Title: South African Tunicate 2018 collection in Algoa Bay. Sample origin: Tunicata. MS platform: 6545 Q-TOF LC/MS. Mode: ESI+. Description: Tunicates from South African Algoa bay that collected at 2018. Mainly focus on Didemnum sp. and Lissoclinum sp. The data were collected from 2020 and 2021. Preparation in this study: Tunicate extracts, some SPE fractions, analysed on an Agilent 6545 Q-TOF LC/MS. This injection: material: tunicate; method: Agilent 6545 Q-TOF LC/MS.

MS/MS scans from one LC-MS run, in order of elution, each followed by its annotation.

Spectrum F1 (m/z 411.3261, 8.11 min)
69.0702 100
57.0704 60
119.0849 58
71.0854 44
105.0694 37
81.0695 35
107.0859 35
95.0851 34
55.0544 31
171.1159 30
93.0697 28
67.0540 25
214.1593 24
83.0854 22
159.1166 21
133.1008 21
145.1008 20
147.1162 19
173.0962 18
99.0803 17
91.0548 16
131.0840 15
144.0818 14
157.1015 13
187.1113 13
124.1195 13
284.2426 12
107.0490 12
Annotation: Composition C28H43O2+; not identified further. Confidence 1.00.
Structure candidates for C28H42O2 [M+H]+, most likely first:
  CC(C)C(C)C=CC(C)C1CCC2C3=CC(=O)C4(O)CC=CCC4(C)C3CCC21C, p=0.11
  cyathisterone, CC(C)C(C)C=CC(C)C1CCC2C3=CC(=O)C4CC(=O)CCC4(C)C3CCC21C, p=0.07
  none of these, p=0.82
Peaks:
  55.0544: C4H7+
  57.0704: C4H9+
  67.0540: C5H7+
  69.0702: C5H9+
  71.0854: C5H11+
  81.0695: C6H9+
  83.0854: C6H11+
  91.0548: C7H7+
  93.0697: C7H9+
  95.0851: C7H11+
  99.0803: C6H11O+
  105.0694: C8H9+
  107.0490: C7H7O+
  107.0859: C8H11+
  119.0849: C9H11+
  133.1008: C10H13+
  145.1008: C11H13+
  147.1162: C11H15+
  157.1015: C12H13+
  159.1166: C12H15+
  171.1159: C13H15+
  173.0962: C12H13O+
  187.1113: C13H15O+

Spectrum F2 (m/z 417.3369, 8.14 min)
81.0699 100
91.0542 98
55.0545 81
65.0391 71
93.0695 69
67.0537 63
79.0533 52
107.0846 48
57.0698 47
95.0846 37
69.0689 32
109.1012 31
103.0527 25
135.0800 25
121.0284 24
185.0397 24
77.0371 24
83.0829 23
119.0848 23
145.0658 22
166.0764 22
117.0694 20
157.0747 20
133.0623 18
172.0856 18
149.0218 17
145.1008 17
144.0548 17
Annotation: Composition C27H45O3+; not identified further. Confidence 0.98.
Structure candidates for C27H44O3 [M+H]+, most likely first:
  Secalciferol, C=C1CCC(O)CC1=CC=C1CCCC2(C)C1CCC2C(C)CCC(O)C(C)(C)O, p=0.31
  5,6-24(S),25-Diepoxycholesterol, CC(CCC1OC1(C)C)C1CCC2C3CC4OC45CC(O)CCC5(C)C3CCC12C, p=0.06
  none of these, p=0.63
Peaks:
  55.0545: C4H7+
  57.0698: C4H9+
  65.0391: C5H5+
  67.0537: C5H7+
  69.0689: C5H9+
  79.0533: C6H7+
  81.0699: C6H9+
  91.0542: C7H7+
  93.0695: C7H9+
  95.0846: C7H11+
  107.0846: C8H11+
  109.1012: C8H13+
  117.0694: C9H9+
  119.0848: C9H11+
  121.0284: C7H5O2+
  135.0800: C9H11O+
  145.1008: C11H13+

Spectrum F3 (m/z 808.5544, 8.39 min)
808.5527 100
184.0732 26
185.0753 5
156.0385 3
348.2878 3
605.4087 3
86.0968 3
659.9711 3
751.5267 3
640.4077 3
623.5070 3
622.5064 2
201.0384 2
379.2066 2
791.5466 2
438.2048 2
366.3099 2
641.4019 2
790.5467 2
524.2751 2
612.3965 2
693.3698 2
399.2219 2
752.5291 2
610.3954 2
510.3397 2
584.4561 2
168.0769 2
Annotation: No annotation.

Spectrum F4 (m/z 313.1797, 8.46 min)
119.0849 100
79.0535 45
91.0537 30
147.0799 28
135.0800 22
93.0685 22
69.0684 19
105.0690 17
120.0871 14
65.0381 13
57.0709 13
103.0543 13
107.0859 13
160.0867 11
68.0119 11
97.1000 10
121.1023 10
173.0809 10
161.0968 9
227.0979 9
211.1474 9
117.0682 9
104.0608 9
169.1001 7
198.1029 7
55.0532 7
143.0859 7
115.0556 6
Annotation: Composition C20H25O3+; not identified further. Confidence 0.99.
Peaks:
  65.0381: C5H5+
  79.0535: C6H7+
  91.0537: C7H7+
  103.0543: C8H7+
  105.0690: C8H9+
  107.0859: C8H11+
  119.0849: C9H11+ (loss of C11H14O3)
  135.0800: C9H11O+ (loss of C11H14O2)
  143.0859: C11H11+ (loss of C9H14O3)
  147.0799: C10H11O+ (loss of C10H14O2)
  161.0968: C11H13O+ (loss of C9H12O2)
  169.1001: C13H13+ (loss of C7H12O3)
  211.1474: C16H19+ (loss of C4H6O3)

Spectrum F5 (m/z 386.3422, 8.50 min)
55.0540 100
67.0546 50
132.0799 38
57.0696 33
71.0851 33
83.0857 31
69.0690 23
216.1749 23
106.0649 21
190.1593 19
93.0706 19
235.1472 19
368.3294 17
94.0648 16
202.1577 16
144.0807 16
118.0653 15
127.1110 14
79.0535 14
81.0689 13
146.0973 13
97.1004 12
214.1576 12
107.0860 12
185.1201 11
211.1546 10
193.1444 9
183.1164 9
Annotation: Best ion formula, uncertain: C26H44NO+. Confidence 0.59.
Peaks:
  55.0540: C4H7+
  57.0696: C4H9+
  67.0546: C5H7+
  69.0690: C5H9+
  71.0851: C5H11+
  79.0535: C6H7+
  81.0689: C6H9+
  83.0857: C6H11+
  93.0706: C7H9+
  94.0648: C6H8N+
  97.1004: C7H13+
  106.0649: C7H8N+
  107.0860: C8H11+
  118.0653: C8H8N+
  127.1110: C8H15O+
  132.0799: C9H10N+
  144.0807: C10H10N+
  146.0973: C10H12N+
  183.1164: C14H15+
  185.1201: C13H15N+•
  190.1593: C13H20N+ (loss of C13H24O)
  202.1577: C14H20N+ (loss of C12H24O)
  216.1749: C15H22N+ (loss of C11H22O)
  368.3294: C26H42N+ (loss of H2O)

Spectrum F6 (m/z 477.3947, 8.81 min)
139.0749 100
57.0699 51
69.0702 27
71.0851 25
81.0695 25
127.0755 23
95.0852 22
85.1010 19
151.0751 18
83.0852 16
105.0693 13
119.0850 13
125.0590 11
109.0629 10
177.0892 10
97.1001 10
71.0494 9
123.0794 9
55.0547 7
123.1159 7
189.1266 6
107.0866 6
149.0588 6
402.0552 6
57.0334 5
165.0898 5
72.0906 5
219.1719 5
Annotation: Composition C30H53O4+; not identified further. Confidence 0.98.
Peaks:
  55.0547: C4H7+
  57.0334: C3H5O+
  57.0699: C4H9+
  69.0702: C5H9+
  71.0494: C4H7O+
  71.0851: C5H11+
  81.0695: C6H9+
  83.0852: C6H11+
  85.1010: C6H13+
  95.0852: C7H11+
  97.1001: C7H13+
  105.0693: C8H9+
  119.0850: C9H11+
  123.0794: C8H11O+
  123.1159: C9H15+
  125.0590: C7H9O2+
  127.0755: C7H11O2+
  139.0749: C8H11O2+
  149.0588: C9H9O2+
  151.0751: C9H11O2+
  189.1266: C13H17O+

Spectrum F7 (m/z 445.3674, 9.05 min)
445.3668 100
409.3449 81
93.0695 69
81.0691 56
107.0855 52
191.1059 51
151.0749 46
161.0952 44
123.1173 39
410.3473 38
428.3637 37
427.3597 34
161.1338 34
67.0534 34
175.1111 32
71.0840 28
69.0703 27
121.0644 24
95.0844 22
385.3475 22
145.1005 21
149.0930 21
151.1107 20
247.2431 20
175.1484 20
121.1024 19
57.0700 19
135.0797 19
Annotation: Composition C29H49O3+; not identified further. Confidence 0.96.
Peaks:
  57.0700: C4H9+
  67.0534: C5H7+
  69.0703: C5H9+
  81.0691: C6H9+
  93.0695: C7H9+
  107.0855: C8H11+
  121.0644: C8H9O+
  123.1173: C9H15+
  135.0797: C9H11O+
  145.1005: C11H13+
  151.0749: C9H11O2+
  151.1107: C10H15O+
  161.0952: C11H13O+
  175.1111: C12H15O+
  175.1484: C13H19+
  191.1059: C12H15O2+
  247.2431: C18H31+ (loss of C11H18O3)
  385.3475: C27H45O+ (loss of C2H4O2)
  409.3449: C29H45O+ (loss of 2 H2O)
  428.3637: C29H48O2+•
  445.3668: C29H49O3+ (precursor)

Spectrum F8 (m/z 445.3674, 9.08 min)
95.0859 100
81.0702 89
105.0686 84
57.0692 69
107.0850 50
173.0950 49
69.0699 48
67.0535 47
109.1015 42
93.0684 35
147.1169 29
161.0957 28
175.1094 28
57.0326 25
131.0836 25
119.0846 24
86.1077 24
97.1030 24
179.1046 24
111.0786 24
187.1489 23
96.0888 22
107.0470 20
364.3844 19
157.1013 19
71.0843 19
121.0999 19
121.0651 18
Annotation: Composition C29H49O3+; not identified further. Confidence 0.93.
Peaks:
  57.0326: C3H5O+
  57.0692: C4H9+
  67.0535: C5H7+
  69.0699: C5H9+
  81.0702: C6H9+
  95.0859: C7H11+
  107.0850: C8H11+
  109.1015: C8H13+
  119.0846: C9H11+
  121.0651: C8H9O+
  147.1169: C11H15+
  157.1013: C12H13+
  161.0957: C11H13O+
  173.0950: C12H13O+
  187.1489: C14H19+

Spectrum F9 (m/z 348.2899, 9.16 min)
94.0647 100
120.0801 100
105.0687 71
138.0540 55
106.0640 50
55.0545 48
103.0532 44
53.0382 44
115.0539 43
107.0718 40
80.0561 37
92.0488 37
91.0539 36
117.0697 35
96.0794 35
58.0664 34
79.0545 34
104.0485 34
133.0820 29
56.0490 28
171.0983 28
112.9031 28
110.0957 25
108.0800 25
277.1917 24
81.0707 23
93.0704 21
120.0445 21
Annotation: Composition C22H38NO2+; not identified further. Confidence 0.98.
Peaks:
  53.0382: C4H5+
  55.0545: C4H7+
  56.0490: C3H6N+
  79.0545: C6H7+
  81.0707: C6H9+
  91.0539: C7H7+
  92.0488: C6H6N+
  93.0704: C7H9+
  94.0647: C6H8N+
  103.0532: C8H7+
  104.0485: C7H6N+
  108.0800: C7H10N+
  110.0957: C7H12N+
  115.0539: C9H7+
  117.0697: C9H9+
  120.0445: C7H6NO+
  120.0801: C8H10N+
  138.0540: C7H8NO2+

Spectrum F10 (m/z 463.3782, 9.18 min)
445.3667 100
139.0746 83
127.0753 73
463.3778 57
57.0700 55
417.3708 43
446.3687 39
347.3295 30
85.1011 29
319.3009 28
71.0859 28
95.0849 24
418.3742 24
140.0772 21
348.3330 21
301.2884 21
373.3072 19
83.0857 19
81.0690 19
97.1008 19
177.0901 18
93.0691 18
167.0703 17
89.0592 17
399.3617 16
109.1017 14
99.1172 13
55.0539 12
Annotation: Composition C29H51O4+; not identified further. Confidence 0.98.
Peaks:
  55.0539: C4H7+
  57.0700: C4H9+
  71.0859: C5H11+
  81.0690: C6H9+
  83.0857: C6H11+
  85.1011: C6H13+
  93.0691: C7H9+
  95.0849: C7H11+
  97.1008: C7H13+
  99.1172: C7H15+
  109.1017: C8H13+
  127.0753: C7H11O2+
  139.0746: C8H11O2+
  167.0703: C9H11O3+
  177.0901: C11H13O2+
  301.2884: C22H37+ (loss of C7H14O4)
  319.3009: C22H39O+ (loss of C7H12O3)
  347.3295: C24H43O+ (loss of C5H8O3)
  399.3617: C28H47O+ (loss of CH2O2 + H2O)
  417.3708: C28H49O2+ (loss of CH2O2)
  445.3667: C29H49O3+ (loss of H2O)
  463.3778: C29H51O4+ (precursor)

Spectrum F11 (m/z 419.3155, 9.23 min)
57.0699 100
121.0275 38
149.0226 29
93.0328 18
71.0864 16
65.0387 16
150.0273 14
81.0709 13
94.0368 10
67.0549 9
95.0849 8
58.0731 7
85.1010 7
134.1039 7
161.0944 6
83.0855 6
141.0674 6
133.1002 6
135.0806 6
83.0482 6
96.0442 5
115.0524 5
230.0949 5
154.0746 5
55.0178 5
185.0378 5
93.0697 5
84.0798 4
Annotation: Ion C26H43O4+, likely [M+H]+ of C26H42O4; structure open. Confidence 0.90.
Structure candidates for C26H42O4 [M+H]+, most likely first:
  Diisononyl phthalate, CC(C)CCCCCCOC(=O)c1ccccc1C(=O)OCCCCCCC(C)C, p=0.06
  Bis(3,5,5-trimethylhexyl) phthalate, CC(CCOC(=O)c1ccccc1C(=O)OCCC(C)CC(C)(C)C)CC(C)(C)C, p=0.05
  CC(C)CCCCCCCOC(=O)c1ccccc1C(=O)OCCCCCC(C)C, p=0.04
  none of these, p=0.85
Peaks:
  55.0178: C3H3O+
  57.0699: C4H9+
  65.0387: C5H5+
  67.0549: C5H7+
  71.0864: C5H11+
  83.0482: C5H7O+
  83.0855: C6H11+
  85.1010: C6H13+
  93.0328: C6H5O+
  93.0697: C7H9+
  95.0849: C7H11+
  121.0275: C7H5O2+
  133.1002: C10H13+
  135.0806: C9H11O+
  149.0226: C8H5O3+

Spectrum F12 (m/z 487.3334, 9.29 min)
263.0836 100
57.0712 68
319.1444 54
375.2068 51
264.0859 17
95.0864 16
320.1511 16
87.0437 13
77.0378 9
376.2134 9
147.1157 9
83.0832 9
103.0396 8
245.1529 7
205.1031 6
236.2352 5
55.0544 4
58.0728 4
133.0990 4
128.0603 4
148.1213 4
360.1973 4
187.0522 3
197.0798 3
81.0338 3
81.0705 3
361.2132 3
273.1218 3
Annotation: Ion C30H48O3P+, likely [M+H]+ of C30H47O3P; structure open. Confidence 0.96.
Peaks:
  55.0544: C4H7+
  77.0378: C6H5+
  95.0864: C7H11+
  263.0836: C14H16O3P+
  319.1444: C18H24O3P+ (loss of C12H24)
  375.2068: C22H32O3P+ (loss of C8H16)
